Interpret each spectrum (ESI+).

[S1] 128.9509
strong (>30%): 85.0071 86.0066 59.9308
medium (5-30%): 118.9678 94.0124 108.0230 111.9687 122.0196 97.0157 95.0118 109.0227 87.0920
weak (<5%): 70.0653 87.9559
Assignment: Unknown. Retention 7.5 min.

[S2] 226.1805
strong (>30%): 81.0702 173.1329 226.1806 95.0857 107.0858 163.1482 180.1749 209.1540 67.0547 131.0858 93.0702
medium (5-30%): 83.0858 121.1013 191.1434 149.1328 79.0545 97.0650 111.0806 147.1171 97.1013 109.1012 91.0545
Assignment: Ion formula C13H24NO2+; adduct and structure open. Retention 7.6 min.
Peak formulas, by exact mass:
  226.1806 = C13H24NO2+ precursor
  209.1540 = C13H21O2+
  191.1434 = C13H19O+
  180.1749 = C12H22N+
  173.1329 = C13H17+
  163.1482 = C12H19+
  149.1328 = C11H17+
  147.1171 = C11H15+
  131.0858 = C10H11+
  121.1013 = C9H13+
  111.0806 = C7H11O+
  109.1012 = C8H13+
  107.0858 = C8H11+
  97.1013 = C7H13+
  97.0650 = C6H9O+
  95.0857 = C7H11+
  93.0702 = C7H9+
  91.0545 = C7H7+
  83.0858 = C6H11+
  81.0702 = C6H9+
  79.0545 = C6H7+
  67.0547 = C5H7+

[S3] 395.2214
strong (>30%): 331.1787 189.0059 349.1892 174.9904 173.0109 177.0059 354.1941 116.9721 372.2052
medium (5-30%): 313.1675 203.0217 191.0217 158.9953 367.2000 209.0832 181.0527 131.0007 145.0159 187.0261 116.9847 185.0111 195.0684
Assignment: Unassigned. Retention 7.7 min.

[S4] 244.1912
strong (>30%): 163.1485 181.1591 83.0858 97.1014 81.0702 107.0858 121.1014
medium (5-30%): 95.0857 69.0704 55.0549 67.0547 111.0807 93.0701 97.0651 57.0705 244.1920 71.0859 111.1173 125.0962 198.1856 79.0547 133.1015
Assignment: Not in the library, but it fragments like Brassylic acid (O=C(O)CCCCCCCCCCCC(=O)O) offset by -0.9840 = +HN -O. Formula C13H25NO3, [M+H]+. Most simply O replaced by NH (such as acid to amide), position undetermined. Treat the relationship as a lead only. Retention 7.7 min.
Peak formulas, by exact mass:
  244.1920 = C13H26NO3+ precursor
  198.1856 = C12H24NO+
  181.1591 = C12H21O+
  163.1485 = C12H19+
  125.0962 = C8H13O+
  121.1014 = C9H13+
  111.0807 = C7H11O+
  107.0858 = C8H11+
  97.1014 = C7H13+
  97.0651 = C6H9O+
  95.0857 = C7H11+
  93.0701 = C7H9+
  83.0858 = C6H11+
  81.0702 = C6H9+
  79.0547 = C6H7+
  71.0859 = C5H11+
  69.0704 = C5H9+
  67.0547 = C5H7+
  57.0705 = C4H9+
  55.0549 = C4H7+

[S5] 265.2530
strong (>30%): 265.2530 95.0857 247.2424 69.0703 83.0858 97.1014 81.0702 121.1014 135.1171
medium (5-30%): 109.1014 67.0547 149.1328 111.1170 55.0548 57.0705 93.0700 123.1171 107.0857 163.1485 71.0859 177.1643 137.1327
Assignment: Ion formula C18H33O+; adduct and structure open. Likely class: Fatty Acyls. Retention 7.8 min.
Peak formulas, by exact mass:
  265.2530 = C18H33O+ precursor
  247.2424 = C18H31+
  177.1643 = C13H21+
  163.1485 = C12H19+
  149.1328 = C11H17+
  137.1327 = C10H17+
  135.1171 = C10H15+
  123.1171 = C9H15+
  121.1014 = C9H13+
  111.1170 = C8H15+
  109.1014 = C8H13+
  107.0857 = C8H11+
  97.1014 = C7H13+
  95.0857 = C7H11+
  93.0700 = C7H9+
  83.0858 = C6H11+
  81.0702 = C6H9+
  71.0859 = C5H11+
  69.0703 = C5H9+
  67.0547 = C5H7+
  57.0705 = C4H9+
  55.0548 = C4H7+

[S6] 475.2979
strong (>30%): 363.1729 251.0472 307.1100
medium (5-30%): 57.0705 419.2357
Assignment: Ion C28H44O4P+, likely [M+H]+ of C28H43O4P; structure open. Likely class: Organic phosphoric acids and derivatives. Retention 7.8 min.
Candidates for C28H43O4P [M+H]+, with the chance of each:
  bis(2,4-ditert-butylphenyl) hydrogen phosphate, CC(C)(C)c1ccc(OP(=O)(O)Oc2ccc(C(C)(C)C)cc2C(C)(C)C)c(C(C)(C)C)c1 (42%)
  none of these (58%)
Peak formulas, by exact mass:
  419.2357 = C24H36O4P+
  363.1729 = C20H28O4P+
  307.1100 = C16H20O4P+
  251.0472 = C12H12O4P+
  57.0705 = C4H9+

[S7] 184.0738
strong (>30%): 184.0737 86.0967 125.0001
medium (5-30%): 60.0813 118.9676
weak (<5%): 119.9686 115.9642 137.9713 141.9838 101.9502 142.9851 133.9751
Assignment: Ion formula C5H15NO4P+; adduct and structure open. Likely class: Organonitrogen compounds. Retention 7.9 min.
Peak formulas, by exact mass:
  184.0737 = C5H15NO4P+ precursor
  125.0001 = C2H6O4P+
  86.0967 = C5H12N+
  60.0813 = C3H10N+

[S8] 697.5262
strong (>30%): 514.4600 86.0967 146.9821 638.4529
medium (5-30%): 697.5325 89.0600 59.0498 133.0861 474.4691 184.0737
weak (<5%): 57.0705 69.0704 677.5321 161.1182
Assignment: [M+Na]+ of SM 32:1;O2, C37H75N2O6P. Retention 8.1 min.
Peak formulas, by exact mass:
  697.5325 = C37H75N2NaO6P+ precursor
  638.4529 = C34H66NNaO6P+
  514.4600 = C32H61NNaO2+
  474.4691 = C32H60NO+
  161.1182 = C8H17O3+
  146.9821 = C2H5NaO4P+
  86.0967 = C5H12N+
  69.0704 = C5H9+
  59.0498 = C3H7O+
  57.0705 = C4H9+

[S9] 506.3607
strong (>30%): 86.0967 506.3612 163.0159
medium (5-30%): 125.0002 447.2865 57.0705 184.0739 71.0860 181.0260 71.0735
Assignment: Ion formula C26H53NO6P+; adduct and structure open. Likely class: Glycerophospholipids. Retention 8.1 min.
Peak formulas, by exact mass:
  506.3612 = C26H53NO6P+ precursor
  447.2865 = C23H44O6P+
  184.0739 = C5H15NO4P+
  181.0260 = C5H10O5P+
  163.0159 = C5H8O4P+
  125.0002 = C2H6O4P+
  86.0967 = C5H12N+
  71.0860 = C5H11+
  57.0705 = C4H9+

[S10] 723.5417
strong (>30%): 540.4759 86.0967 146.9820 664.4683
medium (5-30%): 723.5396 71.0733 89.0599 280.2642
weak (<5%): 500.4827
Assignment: [M+Na]+ of SM 34:2;O2, C39H77N2O6P. Retention 8.2 min.
Peak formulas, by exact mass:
  723.5396 = C39H77N2NaO6P+ precursor
  664.4683 = C36H68NNaO6P+
  540.4759 = C34H63NNaO2+
  500.4827 = C34H62NO+
  280.2642 = C18H34NO+
  146.9820 = C2H5NaO4P+
  86.0967 = C5H12N+

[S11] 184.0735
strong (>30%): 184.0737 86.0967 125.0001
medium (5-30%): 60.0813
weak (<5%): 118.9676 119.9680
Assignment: Ion formula C5H15NO4P+; adduct and structure open. Retention 8.2 min.
Peak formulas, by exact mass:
  184.0737 = C5H15NO4P+ precursor
  125.0001 = C2H6O4P+
  86.0967 = C5H12N+
  60.0813 = C3H10N+

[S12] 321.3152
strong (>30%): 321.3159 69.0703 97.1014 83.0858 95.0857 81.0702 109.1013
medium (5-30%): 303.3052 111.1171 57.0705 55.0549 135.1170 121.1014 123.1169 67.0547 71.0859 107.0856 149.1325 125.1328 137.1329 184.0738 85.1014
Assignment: Ion formula C22H41O+; adduct and structure open. Likely class: Fatty Acyls. Retention 8.2 min.
Peak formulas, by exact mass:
  321.3159 = C22H41O+ precursor
  303.3052 = C22H39+
  149.1325 = C11H17+
  137.1329 = C10H17+
  135.1170 = C10H15+
  125.1328 = C9H17+
  123.1169 = C9H15+
  121.1014 = C9H13+
  111.1171 = C8H15+
  109.1013 = C8H13+
  107.0856 = C8H11+
  97.1014 = C7H13+
  95.0857 = C7H11+
  85.1014 = C6H13+
  83.0858 = C6H11+
  81.0702 = C6H9+
  71.0859 = C5H11+
  69.0703 = C5H9+
  67.0547 = C5H7+
  57.0705 = C4H9+
  55.0549 = C4H7+

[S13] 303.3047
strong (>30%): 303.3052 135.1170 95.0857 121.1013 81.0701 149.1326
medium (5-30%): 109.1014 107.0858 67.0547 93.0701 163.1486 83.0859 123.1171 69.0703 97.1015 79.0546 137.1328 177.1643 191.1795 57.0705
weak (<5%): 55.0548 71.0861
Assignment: Ion formula C22H39+; adduct and structure open. Retention 8.3 min.
Candidates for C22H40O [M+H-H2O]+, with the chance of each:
  2-ethyl-3-[(2Z,5Z)-octadeca-2,5-dienyl]oxirane, CCCCCCCCCCCCC=CCC=CCC1OC1CC (5%)
  CCC=CCC=CCC=CC(O)CCCCCCCCCCC (in silico) (3%)
  2-dodecyl-3-[(2Z,5Z)-octa-2,5-dienyl]oxirane, CCC=CCC=CCC1OC1CCCCCCCCCCCC (3%)
  none of these (89%)
Peak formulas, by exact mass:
  303.3052 = C22H39+ precursor
  191.1795 = C14H23+
  177.1643 = C13H21+
  163.1486 = C12H19+
  149.1326 = C11H17+
  137.1328 = C10H17+
  135.1170 = C10H15+
  123.1171 = C9H15+
  121.1013 = C9H13+
  109.1014 = C8H13+
  107.0858 = C8H11+
  97.1015 = C7H13+
  95.0857 = C7H11+
  93.0701 = C7H9+
  83.0859 = C6H11+
  81.0701 = C6H9+
  79.0546 = C6H7+
  71.0861 = C5H11+
  69.0703 = C5H9+
  67.0547 = C5H7+
  57.0705 = C4H9+
  55.0548 = C4H7+

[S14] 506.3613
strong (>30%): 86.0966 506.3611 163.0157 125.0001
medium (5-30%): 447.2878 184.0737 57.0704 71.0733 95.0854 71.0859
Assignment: Ion formula C26H53NO6P+; adduct and structure open. Likely class: Glycerophospholipids. Retention 8.4 min.
Peak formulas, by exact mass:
  506.3611 = C26H53NO6P+ precursor
  447.2878 = C23H44O6P+
  184.0737 = C5H15NO4P+
  163.0157 = C5H8O4P+
  125.0001 = C2H6O4P+
  95.0854 = C7H11+
  86.0966 = C5H12N+
  71.0859 = C5H11+
  57.0704 = C4H9+

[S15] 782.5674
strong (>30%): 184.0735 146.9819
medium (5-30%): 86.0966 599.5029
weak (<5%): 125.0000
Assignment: Ion formula C42H82NNaO8P+; adduct and structure open. Likely class: Glycerophospholipids. Retention 8.4 min.
Peak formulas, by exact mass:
  146.9819 = C2H5NaO4P+
  86.0966 = C5H12N+

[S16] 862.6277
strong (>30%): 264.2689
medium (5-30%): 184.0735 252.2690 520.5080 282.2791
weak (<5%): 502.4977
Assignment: Ion C46H88NO13+, likely [M+H]+ of C46H87NO13; structure open. Likely class: Sphingolipids. Retention 8.5 min.
Peak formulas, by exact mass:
  502.4977 = C34H64NO+
  282.2791 = C18H36NO+
  264.2689 = C18H34N+
  252.2690 = C17H34N+
  184.0735 = C9H12O4+•

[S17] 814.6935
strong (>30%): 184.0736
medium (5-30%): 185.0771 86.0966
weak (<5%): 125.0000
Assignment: Unknown. Retention 8.7 min.

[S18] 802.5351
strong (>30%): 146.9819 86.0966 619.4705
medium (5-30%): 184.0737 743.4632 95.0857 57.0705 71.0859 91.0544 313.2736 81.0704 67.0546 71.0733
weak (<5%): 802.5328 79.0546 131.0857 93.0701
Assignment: [M+Na]+ of PC 36:5, C44H78NO8P. Retention 8.8 min.
Peak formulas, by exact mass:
  802.5328 = C44H78NNaO8P+ precursor
  743.4632 = C41H69NaO8P+
  313.2736 = C19H37O3+
  146.9819 = C2H5NaO4P+
  131.0857 = C10H11+
  95.0857 = C7H11+
  93.0701 = C7H9+
  91.0544 = C7H7+
  86.0966 = C5H12N+
  81.0704 = C6H9+
  79.0546 = C6H7+
  71.0859 = C5H11+
  67.0546 = C5H7+
  57.0705 = C4H9+

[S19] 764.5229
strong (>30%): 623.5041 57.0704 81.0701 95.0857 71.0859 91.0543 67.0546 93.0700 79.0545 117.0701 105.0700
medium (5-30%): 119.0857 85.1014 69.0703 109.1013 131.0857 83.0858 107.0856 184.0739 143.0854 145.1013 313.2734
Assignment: Ion formula C43H75NO8P+; adduct and structure open. Likely class: Glycerophospholipids. Retention 8.9 min.
Peak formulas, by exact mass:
  623.5041 = C41H67O4+
  313.2734 = C19H37O3+
  184.0739 = C5H15NO4P+
  145.1013 = C11H13+
  143.0854 = C11H11+
  131.0857 = C10H11+
  119.0857 = C9H11+
  117.0701 = C9H9+
  109.1013 = C8H13+
  107.0856 = C8H11+
  105.0700 = C8H9+
  95.0857 = C7H11+
  93.0700 = C7H9+
  91.0543 = C7H7+
  85.1014 = C6H13+
  83.0858 = C6H11+
  81.0701 = C6H9+
  79.0545 = C6H7+
  71.0859 = C5H11+
  69.0703 = C5H9+
  67.0546 = C5H7+
  57.0704 = C4H9+

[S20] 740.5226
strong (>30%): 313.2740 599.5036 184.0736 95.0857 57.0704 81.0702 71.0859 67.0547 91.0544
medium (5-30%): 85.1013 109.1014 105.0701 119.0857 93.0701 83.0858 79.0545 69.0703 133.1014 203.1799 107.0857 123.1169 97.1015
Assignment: Ion formula C41H75NO8P+; adduct and structure open. Likely class: Glycerophospholipids. Retention 9.0 min.
Peak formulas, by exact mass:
  599.5036 = C39H67O4+
  313.2740 = C19H37O3+
  203.1799 = C15H23+
  184.0736 = C5H15NO4P+
  133.1014 = C10H13+
  123.1169 = C9H15+
  119.0857 = C9H11+
  109.1014 = C8H13+
  107.0857 = C8H11+
  105.0701 = C8H9+
  97.1015 = C7H13+
  95.0857 = C7H11+
  93.0701 = C7H9+
  91.0544 = C7H7+
  85.1013 = C6H13+
  83.0858 = C6H11+
  81.0702 = C6H9+
  79.0545 = C6H7+
  71.0859 = C5H11+
  69.0703 = C5H9+
  67.0547 = C5H7+
  57.0704 = C4H9+

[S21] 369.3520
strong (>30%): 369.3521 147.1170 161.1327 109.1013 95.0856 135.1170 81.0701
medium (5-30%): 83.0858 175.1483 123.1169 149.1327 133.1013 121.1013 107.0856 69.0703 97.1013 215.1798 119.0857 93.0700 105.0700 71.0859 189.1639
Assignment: Ion formula C27H45+; adduct and structure open. Likely class: Steroids and steroid derivatives. Retention 9.0 min.
Peak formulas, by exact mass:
  369.3521 = C27H45+ precursor
  215.1798 = C16H23+
  189.1639 = C14H21+
  175.1483 = C13H19+
  161.1327 = C12H17+
  149.1327 = C11H17+
  147.1170 = C11H15+
  135.1170 = C10H15+
  133.1013 = C10H13+
  123.1169 = C9H15+
  121.1013 = C9H13+
  119.0857 = C9H11+
  109.1013 = C8H13+
  107.0856 = C8H11+
  105.0700 = C8H9+
  97.1013 = C7H13+
  95.0856 = C7H11+
  93.0700 = C7H9+
  83.0858 = C6H11+
  81.0701 = C6H9+
  71.0859 = C5H11+
  69.0703 = C5H9+

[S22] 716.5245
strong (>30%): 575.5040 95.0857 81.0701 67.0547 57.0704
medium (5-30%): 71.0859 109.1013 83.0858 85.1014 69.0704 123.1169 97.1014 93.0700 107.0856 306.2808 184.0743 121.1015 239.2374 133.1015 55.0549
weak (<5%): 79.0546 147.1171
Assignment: Ion formula C39H75NO8P+; adduct and structure open. Likely class: Glycerophospholipids. Retention 9.0 min.
Peak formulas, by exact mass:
  575.5040 = C37H67O4+
  239.2374 = C16H31O+
  184.0743 = C5H15NO4P+
  147.1171 = C11H15+
  133.1015 = C10H13+
  123.1169 = C9H15+
  121.1015 = C9H13+
  109.1013 = C8H13+
  107.0856 = C8H11+
  97.1014 = C7H13+
  95.0857 = C7H11+
  93.0700 = C7H9+
  85.1014 = C6H13+
  83.0858 = C6H11+
  81.0701 = C6H9+
  79.0546 = C6H7+
  71.0859 = C5H11+
  69.0704 = C5H9+
  67.0547 = C5H7+
  57.0704 = C4H9+
  55.0549 = C4H7+

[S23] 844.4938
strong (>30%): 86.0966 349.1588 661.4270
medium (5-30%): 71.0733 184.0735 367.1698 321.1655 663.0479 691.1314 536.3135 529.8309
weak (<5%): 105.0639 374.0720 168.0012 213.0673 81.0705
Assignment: No confident match or formula. Retention 9.1 min.

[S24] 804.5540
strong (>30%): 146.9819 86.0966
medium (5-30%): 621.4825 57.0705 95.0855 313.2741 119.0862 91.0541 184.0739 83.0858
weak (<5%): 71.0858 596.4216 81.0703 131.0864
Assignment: Ion C44H80NNaO8P+, likely [M+Na]+ of C44H80NO8P; structure open. Likely class: Glycerophospholipids. Retention 9.1 min.
Peak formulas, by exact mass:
  596.4216 = C35H60NNaO3P+
  313.2741 = C19H37O3+
  146.9819 = C2H5NaO4P+
  131.0864 = C10H11+
  119.0862 = C9H11+
  95.0855 = C7H11+
  91.0541 = C7H7+
  86.0966 = C5H12N+
  83.0858 = C6H11+
  81.0703 = C6H9+
  71.0858 = C5H11+
  57.0705 = C4H9+

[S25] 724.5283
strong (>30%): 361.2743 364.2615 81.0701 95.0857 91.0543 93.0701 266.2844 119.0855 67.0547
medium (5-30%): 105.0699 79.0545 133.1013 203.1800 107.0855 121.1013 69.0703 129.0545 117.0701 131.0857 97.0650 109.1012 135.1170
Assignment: Ion formula C41H75NO7P+; adduct and structure open. Likely class: Glycerophospholipids. Retention 9.1 min.
Peak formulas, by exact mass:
  364.2615 = C18H39NO4P+
  361.2743 = C23H37O3+
  266.2844 = C18H36N+
  203.1800 = C15H23+
  135.1170 = C10H15+
  133.1013 = C10H13+
  131.0857 = C10H11+
  129.0545 = C6H9O3+
  121.1013 = C9H13+
  119.0855 = C9H11+
  117.0701 = C9H9+
  109.1012 = C8H13+
  107.0855 = C8H11+
  105.0699 = C8H9+
  97.0650 = C6H9O+
  95.0857 = C7H11+
  93.0701 = C7H9+
  91.0543 = C7H7+
  81.0701 = C6H9+
  79.0545 = C6H7+
  69.0703 = C5H9+
  67.0547 = C5H7+

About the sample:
Sample origin: Homo sapiens
MS platform: Q Exactive
Preparation in this study: Positive mode LC-MS/MS on Q Exactive with C8, C18 or polar C18 columns.
Run details: method: positive mode, C8 column, Q Exactive
Project: HIV-Associated Neurocognitive Disorder Column Test
MassIVE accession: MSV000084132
